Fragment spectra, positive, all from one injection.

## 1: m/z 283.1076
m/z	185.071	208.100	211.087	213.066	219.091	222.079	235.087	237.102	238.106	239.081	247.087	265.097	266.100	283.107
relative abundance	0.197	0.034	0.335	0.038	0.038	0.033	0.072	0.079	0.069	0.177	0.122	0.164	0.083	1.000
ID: Ion C16H15N2O3+, likely [M+H]+ of C16H14N2O3; structure open. Likely class: Harmala alkaloids. Estimated probability 0.92. Elutes at 7.9 min.

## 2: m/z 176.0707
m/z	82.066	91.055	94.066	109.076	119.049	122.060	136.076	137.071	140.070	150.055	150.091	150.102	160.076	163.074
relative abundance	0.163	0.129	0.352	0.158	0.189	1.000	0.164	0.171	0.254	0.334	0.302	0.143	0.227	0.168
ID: Ion formula C10H10NO2+; adduct and structure open. Estimated probability 0.99. Elutes at 8.0 min.

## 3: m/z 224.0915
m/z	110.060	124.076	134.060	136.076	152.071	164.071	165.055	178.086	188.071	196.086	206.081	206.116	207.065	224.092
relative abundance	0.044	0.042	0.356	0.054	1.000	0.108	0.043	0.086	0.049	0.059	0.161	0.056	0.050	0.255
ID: Ion formula C11H14NO4+; adduct and structure open. Estimated probability 1.00. Elutes at 8.1 min.

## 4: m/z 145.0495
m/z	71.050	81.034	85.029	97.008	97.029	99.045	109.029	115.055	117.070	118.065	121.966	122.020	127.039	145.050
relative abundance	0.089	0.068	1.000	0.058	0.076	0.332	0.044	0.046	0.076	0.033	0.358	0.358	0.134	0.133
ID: Ion formula C6H9O4+; adduct and structure open. Estimated probability 1.00. Elutes at 8.2 min.

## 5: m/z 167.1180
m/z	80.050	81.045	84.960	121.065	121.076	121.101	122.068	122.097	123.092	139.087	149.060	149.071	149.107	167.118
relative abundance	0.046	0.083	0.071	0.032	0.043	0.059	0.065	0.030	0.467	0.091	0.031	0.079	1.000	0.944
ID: Ion C9H15N2O+, likely [M+H]+ of C9H14N2O; structure open. Estimated probability 0.83. Elutes at 8.2 min.

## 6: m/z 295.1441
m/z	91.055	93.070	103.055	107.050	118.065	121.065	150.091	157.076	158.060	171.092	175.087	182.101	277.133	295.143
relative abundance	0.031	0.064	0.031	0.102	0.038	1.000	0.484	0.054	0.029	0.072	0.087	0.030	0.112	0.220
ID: Ion C18H19N2O2+, likely [M+H]+ of C18H18N2O2; structure open. Estimated probability 0.93. Elutes at 8.3 min.
Ranked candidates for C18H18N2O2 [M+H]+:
  O=C(CNCCc1ccc(O)cc1)c1c[nH]c2ccccc12 (in silico) (22%)
  other (78%)

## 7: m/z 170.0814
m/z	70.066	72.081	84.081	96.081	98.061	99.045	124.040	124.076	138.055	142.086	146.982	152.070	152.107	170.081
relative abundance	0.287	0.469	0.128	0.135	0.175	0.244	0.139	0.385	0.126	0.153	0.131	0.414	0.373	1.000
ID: Ion formula C8H12NO3+; adduct and structure open. Estimated probability 0.99. Elutes at 8.3 min.

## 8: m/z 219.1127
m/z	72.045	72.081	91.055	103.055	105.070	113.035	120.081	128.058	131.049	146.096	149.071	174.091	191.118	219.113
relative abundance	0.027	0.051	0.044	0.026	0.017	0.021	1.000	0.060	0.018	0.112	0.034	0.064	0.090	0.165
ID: Ion formula C12H15N2O2+; adduct and structure open. Likely class: Carboxylic acids and derivatives. Estimated probability 1.00. Elutes at 8.3 min.
Ranked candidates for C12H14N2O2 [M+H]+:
  Cyclo(L-Phe-Ala), CC1NC(=O)C(Cc2ccccc2)NC1=O (46%)
  other (54%)

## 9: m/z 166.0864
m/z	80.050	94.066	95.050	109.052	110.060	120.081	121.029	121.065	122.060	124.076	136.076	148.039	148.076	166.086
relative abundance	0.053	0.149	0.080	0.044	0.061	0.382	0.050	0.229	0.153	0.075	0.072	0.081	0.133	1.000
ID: Ion formula C9H12NO2+; adduct and structure open. Estimated probability 1.00. Elutes at 8.3 min.

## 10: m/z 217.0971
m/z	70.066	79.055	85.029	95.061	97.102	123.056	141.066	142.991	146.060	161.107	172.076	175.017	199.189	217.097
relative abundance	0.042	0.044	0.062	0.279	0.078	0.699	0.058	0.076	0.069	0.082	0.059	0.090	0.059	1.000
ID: Ion formula C12H13N2O2+; adduct and structure open. Estimated probability 0.99. Elutes at 8.5 min.

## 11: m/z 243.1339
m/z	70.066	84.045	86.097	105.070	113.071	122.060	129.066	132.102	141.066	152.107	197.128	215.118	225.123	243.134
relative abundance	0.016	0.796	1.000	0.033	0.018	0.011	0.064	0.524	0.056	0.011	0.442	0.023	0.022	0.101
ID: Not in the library, but it fragments like Pyroglutamylvaline (CC(C)C(NC(=O)C1CCC(=O)N1)C(=O)O) offset by +14.0157 = +CH2. Likely C11H18N2O4, observed as [M+H]+. Reads as one more CH2 (methylated form or homolog). Treat the relationship as a lead only. Elutes at 8.6 min.

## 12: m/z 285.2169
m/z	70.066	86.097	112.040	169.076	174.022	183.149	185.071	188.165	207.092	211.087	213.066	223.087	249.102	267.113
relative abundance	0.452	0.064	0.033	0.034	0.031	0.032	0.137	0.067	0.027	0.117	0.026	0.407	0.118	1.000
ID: Unassigned. Elutes at 8.7 min.

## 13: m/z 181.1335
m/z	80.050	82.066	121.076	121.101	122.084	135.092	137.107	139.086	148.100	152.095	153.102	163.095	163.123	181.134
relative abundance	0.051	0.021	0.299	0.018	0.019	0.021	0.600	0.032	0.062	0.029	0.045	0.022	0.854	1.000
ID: Ion formula C10H17N2O+; adduct and structure open. Estimated probability 1.00. Elutes at 8.7 min.

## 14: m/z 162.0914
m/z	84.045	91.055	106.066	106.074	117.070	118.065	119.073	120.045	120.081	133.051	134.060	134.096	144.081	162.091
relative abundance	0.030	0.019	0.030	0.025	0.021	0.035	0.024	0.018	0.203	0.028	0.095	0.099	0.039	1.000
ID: Ion formula C10H12NO+; adduct and structure open. Estimated probability 1.00. Elutes at 8.8 min.

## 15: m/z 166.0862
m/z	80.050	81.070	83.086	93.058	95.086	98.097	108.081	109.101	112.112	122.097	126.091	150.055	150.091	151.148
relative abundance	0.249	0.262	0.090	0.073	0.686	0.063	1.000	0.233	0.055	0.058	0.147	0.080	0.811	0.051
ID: Ion formula C9H12NO2+; adduct and structure open. Estimated probability 0.98. Elutes at 8.9 min.

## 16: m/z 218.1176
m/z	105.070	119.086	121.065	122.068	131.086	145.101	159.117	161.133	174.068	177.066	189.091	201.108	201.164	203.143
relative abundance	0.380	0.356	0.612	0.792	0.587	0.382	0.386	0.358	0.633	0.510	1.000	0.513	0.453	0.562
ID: Ion C13H16NO2+, likely [M+H]+ of C13H15NO2; structure open. Estimated probability 0.91. Elutes at 9.2 min.

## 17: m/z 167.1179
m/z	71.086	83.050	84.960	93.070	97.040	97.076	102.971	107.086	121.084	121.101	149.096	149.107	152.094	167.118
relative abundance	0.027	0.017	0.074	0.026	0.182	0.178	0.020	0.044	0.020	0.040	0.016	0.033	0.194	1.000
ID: Ion C9H15N2O+, likely [M+H]+ of C9H14N2O; structure open. Estimated probability 0.78. Elutes at 9.3 min.
Ranked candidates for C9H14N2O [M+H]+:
  6-ethyl-3-propan-2-yl-1H-pyrazin-2-one, CCc1cnc(C(C)C)c(=O)[nH]1 (30%)
  5,6-dimethyl-3-propan-2-yl-1H-pyrazin-2-one, Cc1nc(C(C)C)c(=O)[nH]c1C (7%)
  other (63%)

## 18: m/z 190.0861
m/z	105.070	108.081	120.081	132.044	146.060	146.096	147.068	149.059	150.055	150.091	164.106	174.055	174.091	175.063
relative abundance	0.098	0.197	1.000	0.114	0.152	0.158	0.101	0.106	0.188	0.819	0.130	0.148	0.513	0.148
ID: Ion formula C11H12NO2+; adduct and structure open. Estimated probability 0.99. Elutes at 9.3 min.

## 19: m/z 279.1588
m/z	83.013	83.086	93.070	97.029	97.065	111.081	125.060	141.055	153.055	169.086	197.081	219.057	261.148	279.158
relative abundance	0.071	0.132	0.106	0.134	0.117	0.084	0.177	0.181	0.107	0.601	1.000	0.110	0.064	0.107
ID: Ion formula C16H23O4+; adduct and structure open. Estimated probability 0.97. Elutes at 9.4 min.

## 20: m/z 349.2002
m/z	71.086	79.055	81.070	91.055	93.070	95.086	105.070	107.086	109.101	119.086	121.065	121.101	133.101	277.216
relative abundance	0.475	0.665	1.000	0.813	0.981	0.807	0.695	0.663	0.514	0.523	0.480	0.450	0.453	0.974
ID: Best formula C20H28O5 as [M+H]+; not identified further. Elutes at 9.6 min.

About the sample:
Acquired on: Q Exactive
Run details: medium: modified maltose-yeast extract-malt extract agar; run type: medium control
Dataset: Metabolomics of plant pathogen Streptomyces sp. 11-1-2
Tags: Streptomyces, Phytotoxin, Plant pathogen, metabolomics
